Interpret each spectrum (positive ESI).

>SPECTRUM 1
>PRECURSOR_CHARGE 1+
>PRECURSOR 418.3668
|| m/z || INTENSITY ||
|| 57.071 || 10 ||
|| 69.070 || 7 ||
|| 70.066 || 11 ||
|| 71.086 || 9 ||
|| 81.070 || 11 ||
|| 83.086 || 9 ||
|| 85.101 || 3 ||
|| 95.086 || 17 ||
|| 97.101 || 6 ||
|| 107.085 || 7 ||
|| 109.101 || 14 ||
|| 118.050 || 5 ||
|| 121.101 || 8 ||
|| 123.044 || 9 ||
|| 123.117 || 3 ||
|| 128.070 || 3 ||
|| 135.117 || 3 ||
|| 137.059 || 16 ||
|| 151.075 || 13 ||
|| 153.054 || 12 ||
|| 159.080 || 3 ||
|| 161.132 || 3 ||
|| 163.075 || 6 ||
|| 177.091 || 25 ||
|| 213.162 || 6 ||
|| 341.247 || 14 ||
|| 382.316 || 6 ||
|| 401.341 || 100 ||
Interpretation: Composition C27H48NO2+; not identified further. (p = 0.99). Eluted at 839 s.
Annotated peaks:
- 57.071 C4H9+
- 69.070 C5H9+
- 71.086 C5H11+
- 81.070 C6H9+
- 83.086 C6H11+
- 95.086 C7H11+
- 97.101 C7H13+
- 107.085 C8H11+
- 109.101 C8H13+
- 121.101 C9H13+
- 123.044 C7H7O2+
- 137.059 C8H9O2+
- 151.075 C9H11O2+
- 163.075 C10H11O2+
- 177.091 C11H13O2+
- 401.341 C27H45O2+ (NH3 lost)

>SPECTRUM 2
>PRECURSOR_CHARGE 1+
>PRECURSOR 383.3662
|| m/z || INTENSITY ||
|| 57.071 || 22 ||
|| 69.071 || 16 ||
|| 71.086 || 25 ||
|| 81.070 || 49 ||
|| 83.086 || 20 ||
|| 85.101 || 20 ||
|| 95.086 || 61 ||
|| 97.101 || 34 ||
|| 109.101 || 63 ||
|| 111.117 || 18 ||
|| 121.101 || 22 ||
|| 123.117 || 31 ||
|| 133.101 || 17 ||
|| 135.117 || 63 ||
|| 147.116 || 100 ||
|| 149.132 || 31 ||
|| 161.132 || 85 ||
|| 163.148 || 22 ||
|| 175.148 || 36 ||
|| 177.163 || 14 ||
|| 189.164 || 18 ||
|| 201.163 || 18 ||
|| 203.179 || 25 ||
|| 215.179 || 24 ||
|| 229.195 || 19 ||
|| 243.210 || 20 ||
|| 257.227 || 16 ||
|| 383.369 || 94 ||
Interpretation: Composition C28H47+; not identified further. Class: Steroids and steroid derivatives. (p = 1.00). Eluted at 842 s.
Candidates, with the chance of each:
- Campesterol, CC(C)C(C)CCC(C)C1CCC2C3CC=C4CC(O)CCC4(C)C3CCC12C as [M+H-H2O]+: 0.26
- 6alpha-hydroxycampestanol, CC(C)C(C)CCC(C)C1CCC2C3CC(O)C4CC(O)CCC4(C)C3CCC12C as [M+H-2H2O]+: 0.04
- other: 0.70
Annotated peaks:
- 57.071 C4H9+
- 69.071 C5H9+
- 71.086 C5H11+
- 81.070 C6H9+
- 83.086 C6H11+
- 85.101 C6H13+
- 95.086 C7H11+
- 97.101 C7H13+
- 109.101 C8H13+
- 111.117 C8H15+
- 121.101 C9H13+
- 123.117 C9H15+
- 133.101 C10H13+
- 135.117 C10H15+
- 147.116 C11H15+
- 149.132 C11H17+
- 161.132 C12H17+
- 163.148 C12H19+
- 175.148 C13H19+
- 177.163 C13H21+
- 189.164 C14H21+
- 201.163 C15H21+
- 203.179 C15H23+
- 215.179 C16H23+
- 229.195 C17H25+
- 243.210 C18H27+
- 257.227 C19H29+
- 383.369 precursor

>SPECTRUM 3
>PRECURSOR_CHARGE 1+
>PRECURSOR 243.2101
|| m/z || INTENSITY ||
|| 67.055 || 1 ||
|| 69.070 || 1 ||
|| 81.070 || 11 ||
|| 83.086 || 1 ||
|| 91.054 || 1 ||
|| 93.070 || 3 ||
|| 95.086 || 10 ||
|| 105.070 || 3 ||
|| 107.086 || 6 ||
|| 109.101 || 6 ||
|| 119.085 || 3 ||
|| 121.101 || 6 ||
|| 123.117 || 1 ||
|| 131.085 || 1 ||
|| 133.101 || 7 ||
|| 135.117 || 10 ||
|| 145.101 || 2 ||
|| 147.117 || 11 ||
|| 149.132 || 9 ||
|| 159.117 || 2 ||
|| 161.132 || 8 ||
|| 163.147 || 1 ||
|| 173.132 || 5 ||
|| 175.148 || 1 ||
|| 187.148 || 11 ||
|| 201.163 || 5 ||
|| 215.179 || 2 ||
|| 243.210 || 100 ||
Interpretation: Composition C18H27+; not identified further. (p = 1.00) Co-elutes with scan 2, which gives this ion as a fragment: possibly formed in the source. Eluted at 841 s.
Annotated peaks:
- 67.055 C5H7+
- 69.070 C5H9+
- 81.070 C6H9+
- 83.086 C6H11+
- 91.054 C7H7+
- 93.070 C7H9+
- 95.086 C7H11+
- 105.070 C8H9+
- 107.086 C8H11+
- 109.101 C8H13+
- 119.085 C9H11+
- 121.101 C9H13+
- 123.117 C9H15+
- 131.085 C10H11+
- 133.101 C10H13+
- 135.117 C10H15+
- 145.101 C11H13+ (C7H14 lost)
- 147.117 C11H15+ (C7H12 lost)
- 149.132 C11H17+ (C7H10 lost)
- 159.117 C12H15+ (C6H12 lost)
- 161.132 C12H17+ (C6H10 lost)
- 163.147 C12H19+ (C6H8 lost)
- 173.132 C13H17+ (C5H10 lost)
- 175.148 C13H19+ (C5H8 lost)
- 187.148 C14H19+ (C4H8 lost)
- 201.163 C15H21+ (C3H6 lost)
- 215.179 C16H23+ (C2H4 lost)
- 243.210 precursor

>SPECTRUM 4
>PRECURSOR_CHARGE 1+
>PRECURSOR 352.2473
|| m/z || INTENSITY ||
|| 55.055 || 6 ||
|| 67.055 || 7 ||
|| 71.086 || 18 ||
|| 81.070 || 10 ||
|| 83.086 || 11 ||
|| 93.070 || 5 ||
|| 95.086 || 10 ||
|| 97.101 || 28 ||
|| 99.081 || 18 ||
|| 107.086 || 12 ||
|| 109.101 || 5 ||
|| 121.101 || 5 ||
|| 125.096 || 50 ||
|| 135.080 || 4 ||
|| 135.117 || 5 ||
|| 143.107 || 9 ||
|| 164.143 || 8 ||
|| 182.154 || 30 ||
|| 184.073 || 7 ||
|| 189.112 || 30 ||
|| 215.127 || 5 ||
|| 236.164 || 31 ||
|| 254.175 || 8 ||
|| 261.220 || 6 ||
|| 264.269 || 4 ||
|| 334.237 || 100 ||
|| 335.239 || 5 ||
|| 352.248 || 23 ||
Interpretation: Composition C20H34NO4+; not identified further. Class: Fatty Acyls. (p = 0.99). Eluted at 840 s.
Annotated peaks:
- 55.055 C4H7+
- 67.055 C5H7+
- 71.086 C5H11+
- 81.070 C6H9+
- 83.086 C6H11+
- 93.070 C7H9+
- 95.086 C7H11+
- 97.101 C7H13+
- 99.081 C6H11O+
- 107.086 C8H11+
- 109.101 C8H13+
- 121.101 C9H13+
- 125.096 C8H13O+
- 135.080 C9H11O+
- 135.117 C10H15+
- 143.107 C8H15O2+
- 164.143 C11H18N+
- 182.154 C11H20NO+
- 189.112 C9H17O4+
- 215.127 C11H19O4+
- 236.164 C14H22NO2+
- 254.175 C14H24NO3+ (C6H10O lost)
- 261.220 C18H29O+ (C2H5NO3 lost)
- 264.269 C18H34N+ (C2O4 lost)
- 334.237 C20H32NO3+ (H2O lost)
- 352.248 precursor

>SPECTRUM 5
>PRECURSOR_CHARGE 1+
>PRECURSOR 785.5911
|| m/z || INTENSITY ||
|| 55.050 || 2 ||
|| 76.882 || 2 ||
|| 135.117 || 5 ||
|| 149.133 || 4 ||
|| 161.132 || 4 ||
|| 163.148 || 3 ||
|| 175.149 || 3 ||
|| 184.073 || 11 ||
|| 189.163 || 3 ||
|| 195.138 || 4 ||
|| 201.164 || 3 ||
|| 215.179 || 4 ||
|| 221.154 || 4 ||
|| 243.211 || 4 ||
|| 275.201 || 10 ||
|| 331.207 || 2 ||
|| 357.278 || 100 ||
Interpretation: Composition C48H81O8+; not identified further. Class: Steroids and steroid derivatives. (p = 1.00). Eluted at 1001 s.
Candidates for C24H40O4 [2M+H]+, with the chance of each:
- ChenoDeoxyCholic acid, CC(CCC(=O)O)C1CCC2C3C(O)CC4CC(O)CCC4(C)C3CCC12C: 0.19
- Deoxycholic acid, CC(CCC(=O)O)C1CCC2C3CCC4CC(O)CCC4(C)C3CC(O)C12C: 0.06
- Hyodeoxycholic acid, CC(CCC(=O)O)C1CCC2C3CC(O)C4CC(O)CCC4(C)C3CCC12C: 0.05
- CC(CCC(=O)O)C1CCC2C3CCC4CC(O)CCC4(C)C3C(O)CC12C: 0.03
- 1beta,3alpha-Dihydroxy-5beta-cholan-24-oic Acid, CC(CCC(=O)O)C1CCC2C3CCC4CC(O)CC(O)C4(C)C3CCC12C: 0.03
- other: 0.64
Annotated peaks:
- 135.117 C10H15+
- 184.073 C9H12O4+•
- 221.154 C14H21O2+
- 275.201 C18H27O2+
- 357.278 C24H37O2+

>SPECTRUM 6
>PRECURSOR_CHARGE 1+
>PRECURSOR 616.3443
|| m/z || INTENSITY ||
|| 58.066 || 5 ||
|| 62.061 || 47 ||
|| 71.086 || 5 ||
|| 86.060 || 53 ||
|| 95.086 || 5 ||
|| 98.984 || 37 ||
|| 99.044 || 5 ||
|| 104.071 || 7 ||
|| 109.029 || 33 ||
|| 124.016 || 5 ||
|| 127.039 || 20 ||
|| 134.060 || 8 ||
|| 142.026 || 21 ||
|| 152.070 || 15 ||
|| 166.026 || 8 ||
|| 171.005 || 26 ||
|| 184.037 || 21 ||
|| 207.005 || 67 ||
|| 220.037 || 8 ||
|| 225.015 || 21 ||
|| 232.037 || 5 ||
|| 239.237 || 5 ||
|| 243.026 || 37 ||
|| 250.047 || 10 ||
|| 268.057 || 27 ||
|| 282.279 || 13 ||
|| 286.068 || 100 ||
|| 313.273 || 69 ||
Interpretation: Likely formula C27H54NO12P ([M+H]+, ion C27H55NO12P+). (p = 0.99). Eluted at 841 s.
Annotated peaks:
- 58.066 C3H8N+
- 62.061 C2H8NO+
- 71.086 C5H11+
- 86.060 C4H8NO+
- 95.086 C7H11+
- 98.984 H4O4P+
- 99.044 C5H7O2+
- 104.071 C4H10NO2+
- 109.029 C6H5O2+
- 124.016 C2H7NO3P+
- 127.039 C6H7O3+
- 134.060 C8H8NO+
- 142.026 C2H9NO4P+
- 152.070 C8H10NO2+
- 166.026 C4H9NO4P+
- 171.005 C3H8O6P+
- 184.037 C4H11NO5P+
- 207.005 C6H8O6P+
- 220.037 C7H11NO5P+
- 225.015 C6H10O7P+
- 232.037 C8H11NO5P+
- 239.237 C16H31O+
- 243.026 C6H12O8P+
- 250.047 C8H13NO6P+
- 268.057 C8H15NO7P+
- 282.279 C18H36NO+
- 286.068 C8H17NO8P+
- 313.273 C19H37O3+

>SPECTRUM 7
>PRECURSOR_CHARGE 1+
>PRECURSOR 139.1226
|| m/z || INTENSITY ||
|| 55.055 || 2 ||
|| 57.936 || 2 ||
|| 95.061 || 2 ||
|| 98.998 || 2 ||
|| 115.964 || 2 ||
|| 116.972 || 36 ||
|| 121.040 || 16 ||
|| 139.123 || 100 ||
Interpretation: Not annotated. Eluted at 1013 s.

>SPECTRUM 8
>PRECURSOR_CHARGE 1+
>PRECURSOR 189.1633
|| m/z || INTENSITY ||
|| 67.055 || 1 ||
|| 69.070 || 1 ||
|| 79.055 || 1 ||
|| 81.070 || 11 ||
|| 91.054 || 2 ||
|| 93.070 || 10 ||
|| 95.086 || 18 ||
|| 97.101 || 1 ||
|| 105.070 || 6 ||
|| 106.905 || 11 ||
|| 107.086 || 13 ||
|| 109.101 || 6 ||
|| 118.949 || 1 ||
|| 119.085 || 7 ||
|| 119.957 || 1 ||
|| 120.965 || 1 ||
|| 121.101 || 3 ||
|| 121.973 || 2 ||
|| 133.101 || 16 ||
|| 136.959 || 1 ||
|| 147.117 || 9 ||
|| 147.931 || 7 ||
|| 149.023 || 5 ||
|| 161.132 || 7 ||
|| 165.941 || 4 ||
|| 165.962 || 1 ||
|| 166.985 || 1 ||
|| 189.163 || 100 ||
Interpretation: Composition C14H21+; not identified further. (p = 1.00). Eluted at 841 s.
Annotated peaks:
- 67.055 C5H7+
- 69.070 C5H9+
- 79.055 C6H7+
- 81.070 C6H9+
- 91.054 C7H7+ (C7H14 lost)
- 93.070 C7H9+ (C7H12 lost)
- 95.086 C7H11+ (C7H10 lost)
- 97.101 C7H13+ (C7H8 lost)
- 105.070 C8H9+ (C6H12 lost)
- 107.086 C8H11+ (C6H10 lost)
- 109.101 C8H13+ (C6H8 lost)
- 119.085 C9H11+ (C5H10 lost)
- 121.101 C9H13+ (C5H8 lost)
- 133.101 C10H13+ (C4H8 lost)
- 147.117 C11H15+ (C3H6 lost)
- 161.132 C12H17+ (C2H4 lost)
- 189.163 precursor

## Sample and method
Organism or sample type: Mus musculus
Study design: Study of the effect of hyperoside (hyperin) on lipid metabolism in high-fat diet fed mice, using a multi-omics strategy including metabolomics, transcriptomics and gut flora analysis.
Treatment: high-fat diet
Data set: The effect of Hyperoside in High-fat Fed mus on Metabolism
